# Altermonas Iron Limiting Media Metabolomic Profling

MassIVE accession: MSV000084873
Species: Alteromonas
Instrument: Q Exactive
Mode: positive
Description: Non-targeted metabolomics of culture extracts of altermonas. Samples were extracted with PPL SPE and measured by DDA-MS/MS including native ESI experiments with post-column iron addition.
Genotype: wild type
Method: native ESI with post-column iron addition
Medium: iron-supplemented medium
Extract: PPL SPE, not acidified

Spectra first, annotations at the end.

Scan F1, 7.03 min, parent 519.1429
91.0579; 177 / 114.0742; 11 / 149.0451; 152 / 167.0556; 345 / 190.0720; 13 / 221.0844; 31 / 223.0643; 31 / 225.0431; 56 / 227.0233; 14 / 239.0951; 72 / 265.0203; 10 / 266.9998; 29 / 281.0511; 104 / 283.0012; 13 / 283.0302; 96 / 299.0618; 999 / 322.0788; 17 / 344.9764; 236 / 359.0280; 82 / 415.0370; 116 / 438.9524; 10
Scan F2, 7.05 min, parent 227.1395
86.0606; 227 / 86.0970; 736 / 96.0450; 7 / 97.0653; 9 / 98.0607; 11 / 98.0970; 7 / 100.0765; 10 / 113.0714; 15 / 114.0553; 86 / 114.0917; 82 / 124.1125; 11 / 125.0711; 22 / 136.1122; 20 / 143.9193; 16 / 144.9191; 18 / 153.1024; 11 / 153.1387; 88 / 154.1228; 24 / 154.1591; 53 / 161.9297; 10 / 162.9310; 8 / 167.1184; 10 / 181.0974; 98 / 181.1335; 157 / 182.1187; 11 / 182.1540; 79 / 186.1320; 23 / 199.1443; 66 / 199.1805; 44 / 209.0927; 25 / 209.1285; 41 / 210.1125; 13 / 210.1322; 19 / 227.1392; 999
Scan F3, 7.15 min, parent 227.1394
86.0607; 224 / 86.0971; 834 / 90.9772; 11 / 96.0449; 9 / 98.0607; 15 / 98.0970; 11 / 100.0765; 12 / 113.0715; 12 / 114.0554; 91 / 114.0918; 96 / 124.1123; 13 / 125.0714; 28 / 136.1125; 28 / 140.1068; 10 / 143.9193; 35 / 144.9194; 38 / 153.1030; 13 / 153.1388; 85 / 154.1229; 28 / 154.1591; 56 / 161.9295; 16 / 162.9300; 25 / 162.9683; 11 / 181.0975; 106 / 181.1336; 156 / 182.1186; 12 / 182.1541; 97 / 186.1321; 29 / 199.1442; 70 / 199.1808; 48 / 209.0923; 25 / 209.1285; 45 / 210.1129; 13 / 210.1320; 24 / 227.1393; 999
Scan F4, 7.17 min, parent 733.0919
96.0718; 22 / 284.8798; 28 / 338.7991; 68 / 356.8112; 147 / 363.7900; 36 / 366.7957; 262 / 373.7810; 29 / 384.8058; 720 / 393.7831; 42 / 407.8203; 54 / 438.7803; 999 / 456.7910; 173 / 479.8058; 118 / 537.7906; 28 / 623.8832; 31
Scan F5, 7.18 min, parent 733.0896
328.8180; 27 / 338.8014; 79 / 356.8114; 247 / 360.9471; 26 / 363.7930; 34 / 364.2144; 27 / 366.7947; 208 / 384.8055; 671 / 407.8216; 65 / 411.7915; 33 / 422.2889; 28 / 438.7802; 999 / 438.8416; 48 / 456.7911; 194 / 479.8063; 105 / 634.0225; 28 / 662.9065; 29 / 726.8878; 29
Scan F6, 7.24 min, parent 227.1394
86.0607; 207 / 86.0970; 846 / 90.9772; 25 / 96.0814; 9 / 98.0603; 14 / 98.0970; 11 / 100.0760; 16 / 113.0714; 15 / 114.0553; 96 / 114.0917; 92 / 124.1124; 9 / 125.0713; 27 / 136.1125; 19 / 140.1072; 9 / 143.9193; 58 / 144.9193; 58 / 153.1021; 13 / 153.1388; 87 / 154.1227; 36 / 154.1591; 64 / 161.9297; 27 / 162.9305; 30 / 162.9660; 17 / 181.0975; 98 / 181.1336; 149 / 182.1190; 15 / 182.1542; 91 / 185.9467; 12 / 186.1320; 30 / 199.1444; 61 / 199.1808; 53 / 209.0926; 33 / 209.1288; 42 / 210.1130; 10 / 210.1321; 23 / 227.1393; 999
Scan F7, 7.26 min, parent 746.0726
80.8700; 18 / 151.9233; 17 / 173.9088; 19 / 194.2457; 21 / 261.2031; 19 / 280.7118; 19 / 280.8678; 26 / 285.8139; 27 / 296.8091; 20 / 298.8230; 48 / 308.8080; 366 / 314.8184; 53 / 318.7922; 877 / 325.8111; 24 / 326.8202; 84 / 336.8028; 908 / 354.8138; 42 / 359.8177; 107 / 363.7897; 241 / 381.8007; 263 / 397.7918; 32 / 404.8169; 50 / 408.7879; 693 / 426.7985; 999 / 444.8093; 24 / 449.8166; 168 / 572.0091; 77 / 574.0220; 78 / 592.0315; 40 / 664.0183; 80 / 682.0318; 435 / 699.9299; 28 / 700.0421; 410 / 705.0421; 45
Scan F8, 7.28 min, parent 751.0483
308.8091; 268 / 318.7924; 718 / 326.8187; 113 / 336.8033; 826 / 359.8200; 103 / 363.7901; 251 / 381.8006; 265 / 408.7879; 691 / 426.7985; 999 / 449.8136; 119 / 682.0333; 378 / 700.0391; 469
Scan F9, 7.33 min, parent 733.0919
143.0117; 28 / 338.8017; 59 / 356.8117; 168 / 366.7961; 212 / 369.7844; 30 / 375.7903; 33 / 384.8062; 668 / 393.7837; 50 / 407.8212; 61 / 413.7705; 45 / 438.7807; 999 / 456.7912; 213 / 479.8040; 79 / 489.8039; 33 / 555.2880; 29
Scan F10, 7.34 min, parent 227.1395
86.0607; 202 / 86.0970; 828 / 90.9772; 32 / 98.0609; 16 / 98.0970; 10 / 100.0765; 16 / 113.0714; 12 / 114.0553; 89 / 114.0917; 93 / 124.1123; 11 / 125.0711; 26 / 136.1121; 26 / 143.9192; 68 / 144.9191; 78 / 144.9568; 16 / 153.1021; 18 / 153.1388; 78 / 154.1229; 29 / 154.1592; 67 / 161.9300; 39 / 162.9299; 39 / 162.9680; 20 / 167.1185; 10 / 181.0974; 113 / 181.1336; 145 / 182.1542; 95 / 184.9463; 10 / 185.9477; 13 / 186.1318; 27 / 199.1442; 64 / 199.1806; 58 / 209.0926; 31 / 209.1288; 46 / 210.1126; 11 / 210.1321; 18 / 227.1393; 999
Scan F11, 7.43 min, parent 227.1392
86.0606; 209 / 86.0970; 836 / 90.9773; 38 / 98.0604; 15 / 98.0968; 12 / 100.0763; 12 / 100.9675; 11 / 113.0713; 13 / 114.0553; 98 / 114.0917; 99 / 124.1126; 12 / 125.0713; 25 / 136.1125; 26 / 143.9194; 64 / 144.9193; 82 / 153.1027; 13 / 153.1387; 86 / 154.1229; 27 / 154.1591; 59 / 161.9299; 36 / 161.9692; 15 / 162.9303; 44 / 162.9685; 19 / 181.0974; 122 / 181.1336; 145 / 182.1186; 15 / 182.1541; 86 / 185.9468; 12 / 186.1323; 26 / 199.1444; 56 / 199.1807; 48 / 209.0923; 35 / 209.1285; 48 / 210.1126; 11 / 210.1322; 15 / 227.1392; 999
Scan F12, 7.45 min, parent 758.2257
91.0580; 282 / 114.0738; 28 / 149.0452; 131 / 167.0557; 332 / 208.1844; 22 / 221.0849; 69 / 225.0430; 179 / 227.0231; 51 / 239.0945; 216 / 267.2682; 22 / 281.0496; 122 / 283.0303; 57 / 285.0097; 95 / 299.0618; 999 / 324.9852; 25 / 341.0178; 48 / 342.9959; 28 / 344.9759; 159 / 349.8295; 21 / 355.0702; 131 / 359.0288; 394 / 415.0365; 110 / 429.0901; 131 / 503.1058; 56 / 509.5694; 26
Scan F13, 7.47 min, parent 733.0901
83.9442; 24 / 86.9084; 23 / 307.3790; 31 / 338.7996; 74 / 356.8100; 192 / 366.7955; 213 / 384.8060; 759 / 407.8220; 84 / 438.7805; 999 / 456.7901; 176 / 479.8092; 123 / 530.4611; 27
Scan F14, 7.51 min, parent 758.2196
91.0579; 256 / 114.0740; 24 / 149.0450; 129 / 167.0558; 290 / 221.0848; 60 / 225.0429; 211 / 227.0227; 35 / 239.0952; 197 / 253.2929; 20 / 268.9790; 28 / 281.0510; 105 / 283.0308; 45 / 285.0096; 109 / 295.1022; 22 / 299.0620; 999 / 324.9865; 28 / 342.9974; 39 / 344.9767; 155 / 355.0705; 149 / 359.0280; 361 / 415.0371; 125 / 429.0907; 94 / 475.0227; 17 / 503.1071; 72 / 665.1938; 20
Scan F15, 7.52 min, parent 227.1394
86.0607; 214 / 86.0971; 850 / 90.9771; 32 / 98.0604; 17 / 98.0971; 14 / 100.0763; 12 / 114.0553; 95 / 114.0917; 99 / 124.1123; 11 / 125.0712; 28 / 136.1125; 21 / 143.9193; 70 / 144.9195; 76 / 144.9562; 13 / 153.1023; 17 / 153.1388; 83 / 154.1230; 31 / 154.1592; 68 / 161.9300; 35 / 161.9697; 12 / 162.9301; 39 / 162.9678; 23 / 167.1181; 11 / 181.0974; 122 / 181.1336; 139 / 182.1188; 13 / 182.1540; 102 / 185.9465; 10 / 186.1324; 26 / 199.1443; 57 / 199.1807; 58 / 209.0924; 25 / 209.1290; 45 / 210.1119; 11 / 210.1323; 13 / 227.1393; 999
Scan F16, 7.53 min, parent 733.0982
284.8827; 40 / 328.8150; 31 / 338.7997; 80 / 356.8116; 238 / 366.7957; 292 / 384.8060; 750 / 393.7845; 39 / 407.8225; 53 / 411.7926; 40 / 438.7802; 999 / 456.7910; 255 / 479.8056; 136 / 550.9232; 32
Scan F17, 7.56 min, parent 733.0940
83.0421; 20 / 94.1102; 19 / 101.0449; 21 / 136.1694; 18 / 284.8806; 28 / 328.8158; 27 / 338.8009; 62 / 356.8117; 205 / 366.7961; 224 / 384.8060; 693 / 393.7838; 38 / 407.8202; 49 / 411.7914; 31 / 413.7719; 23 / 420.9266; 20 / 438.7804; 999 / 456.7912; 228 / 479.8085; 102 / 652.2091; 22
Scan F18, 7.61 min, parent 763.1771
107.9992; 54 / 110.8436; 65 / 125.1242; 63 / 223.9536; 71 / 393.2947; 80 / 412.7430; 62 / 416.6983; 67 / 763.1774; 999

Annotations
F1 (519.1429): No confident match or formula.
F2 (227.1395): C11H19N2O3+; most likely C11H18N2O3 as [M+H]+. No structure assigned. (p = 0.85).
Peak assignments: 86.0606 C4H8NO+; 86.0970 C5H12N+; 114.0553 C5H8NO2+; 114.0917 C6H12NO+; 153.1387 C9H17N2+ loss of C2H2O3; 181.0974 C9H13N2O2+ loss of C2H6O; 181.1335 C10H17N2O+ loss of CH2O2; 199.1443 C10H19N2O2+ loss of CO; 209.1285 C11H17N2O2+ loss of H2O; 227.1392 C11H19N2O3+ precursor
Chance of each structure for C11H18N2O3 [M+H]+: 15% cyclo(L-Leu-L-4-Hyp), CC(C)CC1NC(=O)C2CC(O)CN2C1=O; 11% CC(C)CC1NC(=O)C2C(O)CCN2C1=O; 6% CCC(C)C1NC(=O)C2CC(O)CN2C1=O; 4% CCC(C)C1NC(=O)C2C(O)CCN2C1=O; 3% CC(C)CC1N=C(O)C2CCC(O)N2C1=O; 61% not listed
F3 (227.1394): C11H19N2O3+; most likely C11H18N2O3 as [M+H]+. No structure assigned. Class: Carboxylic acids and derivatives.
Peak assignments: 86.0607 C4H8NO+; 86.0971 C5H12N+; 114.0554 C5H8NO2+; 114.0918 C6H12NO+; 153.1388 C9H17N2+ loss of C2H2O3; 181.0975 C9H13N2O2+ loss of C2H6O; 181.1336 C10H17N2O+ loss of CH2O2; 199.1442 C10H19N2O2+ loss of CO; 209.1285 C11H17N2O2+ loss of H2O; 227.1393 C11H19N2O3+ precursor
Chance of each structure for C11H18N2O3 [M+H]+: 15% cyclo(L-Leu-L-4-Hyp), CC(C)CC1NC(=O)C2CC(O)CN2C1=O; 11% CC(C)CC1NC(=O)C2C(O)CCN2C1=O; 6% CCC(C)C1NC(=O)C2CC(O)CN2C1=O; 4% CCC(C)C1NC(=O)C2C(O)CCN2C1=O; 3% CC(C)CC1N=C(O)C2CCC(O)N2C1=O; 61% not listed
F4 (733.0919): Not annotated.
F5 (733.0896): Not annotated.
F6 (227.1394): C11H19N2O3+; most likely C11H18N2O3 as [M+H]+. No structure assigned. Class: Carboxylic acids and derivatives.
Peak assignments: 86.0607 C4H8NO+; 86.0970 C5H12N+; 114.0553 C5H8NO2+; 114.0917 C6H12NO+; 153.1388 C9H17N2+ loss of C2H2O3; 154.1227 C9H16NO+ loss of C2H3NO2; 181.0975 C9H13N2O2+ loss of C2H6O; 181.1336 C10H17N2O+ loss of CH2O2; 199.1444 C10H19N2O2+ loss of CO; 209.1288 C11H17N2O2+ loss of H2O; 227.1393 C11H19N2O3+ precursor
Chance of each structure for C11H18N2O3 [M+H]+: 15% cyclo(L-Leu-L-4-Hyp), CC(C)CC1NC(=O)C2CC(O)CN2C1=O; 11% CC(C)CC1NC(=O)C2C(O)CCN2C1=O; 6% CCC(C)C1NC(=O)C2CC(O)CN2C1=O; 4% CCC(C)C1NC(=O)C2C(O)CCN2C1=O; 3% CC(C)CC1N=C(O)C2CCC(O)N2C1=O; 61% not listed
F7 (746.0726): Unknown.
F8 (751.0483): Unassigned.
F9 (733.0919): Unknown.
F10 (227.1395): C11H19N2O3+; most likely C11H18N2O3 as [M+H]+. No structure assigned.
Peak assignments: 86.0607 C4H8NO+; 86.0970 C5H12N+; 114.0553 C5H8NO2+; 114.0917 C6H12NO+; 153.1388 C9H17N2+ loss of C2H2O3; 181.0974 C9H13N2O2+ loss of C2H6O; 181.1336 C10H17N2O+ loss of CH2O2; 199.1442 C10H19N2O2+ loss of CO; 209.1288 C11H17N2O2+ loss of H2O; 227.1393 C11H19N2O3+ precursor
Chance of each structure for C11H18N2O3 [M+H]+: 15% cyclo(L-Leu-L-4-Hyp), CC(C)CC1NC(=O)C2CC(O)CN2C1=O; 11% CC(C)CC1NC(=O)C2C(O)CCN2C1=O; 6% CCC(C)C1NC(=O)C2CC(O)CN2C1=O; 4% CCC(C)C1NC(=O)C2C(O)CCN2C1=O; 3% CC(C)CC1N=C(O)C2CCC(O)N2C1=O; 61% not listed
F11 (227.1392): C11H19N2O3+; most likely C11H18N2O3 as [M+H]+. No structure assigned. Class: Carboxylic acids and derivatives.
Peak assignments: 86.0606 C4H8NO+; 86.0970 C5H12N+; 114.0553 C5H8NO2+; 114.0917 C6H12NO+; 153.1387 C9H17N2+ loss of C2H2O3; 181.0974 C9H13N2O2+ loss of C2H6O; 181.1336 C10H17N2O+ loss of CH2O2; 199.1444 C10H19N2O2+ loss of CO; 209.1285 C11H17N2O2+ loss of H2O; 227.1392 C11H19N2O3+ precursor
Chance of each structure for C11H18N2O3 [M+H]+: 15% cyclo(L-Leu-L-4-Hyp), CC(C)CC1NC(=O)C2CC(O)CN2C1=O; 11% CC(C)CC1NC(=O)C2C(O)CCN2C1=O; 6% CCC(C)C1NC(=O)C2CC(O)CN2C1=O; 4% CCC(C)C1NC(=O)C2C(O)CCN2C1=O; 3% CC(C)CC1N=C(O)C2CCC(O)N2C1=O; 61% not listed
F12 (758.2257): Unassigned.
F13 (733.0901): Unknown.
F14 (758.2196): Unknown.
F15 (227.1394): C11H19N2O3+; most likely C11H18N2O3 as [M+H]+. No structure assigned. Class: Carboxylic acids and derivatives.
Peak assignments: 86.0607 C4H8NO+; 86.0971 C5H12N+; 114.0553 C5H8NO2+; 114.0917 C6H12NO+; 153.1388 C9H17N2+ loss of C2H2O3; 181.0974 C9H13N2O2+ loss of C2H6O; 181.1336 C10H17N2O+ loss of CH2O2; 199.1443 C10H19N2O2+ loss of CO; 209.1290 C11H17N2O2+ loss of H2O; 227.1393 C11H19N2O3+ precursor
Chance of each structure for C11H18N2O3 [M+H]+: 15% cyclo(L-Leu-L-4-Hyp), CC(C)CC1NC(=O)C2CC(O)CN2C1=O; 11% CC(C)CC1NC(=O)C2C(O)CCN2C1=O; 6% CCC(C)C1NC(=O)C2CC(O)CN2C1=O; 4% CCC(C)C1NC(=O)C2C(O)CCN2C1=O; 3% CC(C)CC1N=C(O)C2CCC(O)N2C1=O; 61% not listed
F16 (733.0982): Not annotated.
F17 (733.0940): Unknown.
F18 (763.1771): Not annotated.
